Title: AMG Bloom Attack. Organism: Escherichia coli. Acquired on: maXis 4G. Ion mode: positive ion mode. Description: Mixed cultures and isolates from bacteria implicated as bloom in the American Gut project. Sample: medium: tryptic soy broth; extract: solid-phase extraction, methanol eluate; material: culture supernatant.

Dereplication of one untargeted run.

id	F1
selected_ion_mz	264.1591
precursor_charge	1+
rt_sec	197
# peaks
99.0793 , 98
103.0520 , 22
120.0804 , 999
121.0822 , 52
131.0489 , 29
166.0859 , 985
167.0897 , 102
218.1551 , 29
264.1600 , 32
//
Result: Peaks explained: 218.1551 C14H20NO+, 166.0859 C9H12NO2+, 131.0489 C9H7O+, 120.0804 C8H10N+, 99.0793 C6H11O+. [M+H]+, C15H21NO3, CCCCCC(=O)NC(Cc1ccccc1)C(=O)O, Phe-C6:0 [level 2]

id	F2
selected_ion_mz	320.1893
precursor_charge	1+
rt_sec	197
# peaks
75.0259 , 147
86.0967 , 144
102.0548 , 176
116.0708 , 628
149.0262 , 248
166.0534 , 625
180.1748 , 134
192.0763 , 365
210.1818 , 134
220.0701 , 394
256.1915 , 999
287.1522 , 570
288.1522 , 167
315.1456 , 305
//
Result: C15H30NO4S+; most likely C15H29NO4S as [M+H]+. No structure assigned. Class: Carboxylic acids and derivatives.
Structure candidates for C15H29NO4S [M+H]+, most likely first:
2-(decanoylamino)-4-methylsulfinylbutanoic acid, CCCCCCCCCC(=O)NC(CCS(C)=O)C(=O)O (in silico) 0.16
not listed 0.84

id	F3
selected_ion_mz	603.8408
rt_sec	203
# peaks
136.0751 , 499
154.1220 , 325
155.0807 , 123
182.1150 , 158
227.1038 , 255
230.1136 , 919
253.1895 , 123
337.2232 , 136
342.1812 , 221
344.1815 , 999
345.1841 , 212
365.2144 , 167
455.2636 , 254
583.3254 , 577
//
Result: Not annotated.

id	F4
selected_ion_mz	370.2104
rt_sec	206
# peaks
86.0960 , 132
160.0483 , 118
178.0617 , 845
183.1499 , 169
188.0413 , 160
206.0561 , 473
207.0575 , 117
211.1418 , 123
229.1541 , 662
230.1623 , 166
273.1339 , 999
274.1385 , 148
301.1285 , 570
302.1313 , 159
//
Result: Not annotated.

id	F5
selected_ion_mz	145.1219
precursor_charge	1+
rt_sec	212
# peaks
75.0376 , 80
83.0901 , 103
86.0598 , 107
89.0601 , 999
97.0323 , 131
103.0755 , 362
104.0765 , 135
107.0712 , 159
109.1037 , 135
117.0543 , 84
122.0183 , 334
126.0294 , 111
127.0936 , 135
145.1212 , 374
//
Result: C8H17O2+; most likely C8H16O2 as [M+H]+. No structure assigned.
Structure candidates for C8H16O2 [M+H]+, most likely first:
octanoate, CCCCCCCC(=O)O 0.38
Methyl heptanoate, CCCCCCC(=O)OC 0.11
Isobutyl butyrate, CCCC(=O)OCC(C)C 0.05
2-pentyl-1,3-dioxolane, CCCCCC1OCCO1 0.03
not listed 0.43

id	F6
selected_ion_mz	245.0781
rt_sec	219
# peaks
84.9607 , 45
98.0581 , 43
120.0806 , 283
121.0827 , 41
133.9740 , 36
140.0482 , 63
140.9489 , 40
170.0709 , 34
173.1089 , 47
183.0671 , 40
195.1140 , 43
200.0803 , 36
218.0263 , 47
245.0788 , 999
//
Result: Not annotated.

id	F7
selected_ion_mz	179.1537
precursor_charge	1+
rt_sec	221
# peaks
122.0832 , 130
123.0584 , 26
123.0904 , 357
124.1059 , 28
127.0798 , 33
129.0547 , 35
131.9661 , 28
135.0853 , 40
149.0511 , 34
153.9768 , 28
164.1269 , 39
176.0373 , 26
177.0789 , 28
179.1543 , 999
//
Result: C11H19N2+; most likely C11H18N2 as [M+H]+. No structure assigned.
Structure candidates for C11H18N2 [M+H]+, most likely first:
Cc1cnc(C)c(CCC(C)C)n1 0.19
not listed 0.81

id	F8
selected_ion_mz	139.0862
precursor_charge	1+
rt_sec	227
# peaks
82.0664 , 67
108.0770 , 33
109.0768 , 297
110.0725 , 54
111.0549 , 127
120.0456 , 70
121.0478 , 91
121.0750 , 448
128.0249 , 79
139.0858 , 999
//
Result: Main product ions: 121.0750 C7H9N2+, 109.0768 C6H9N2+. Tentative composition C7H11N2O+.
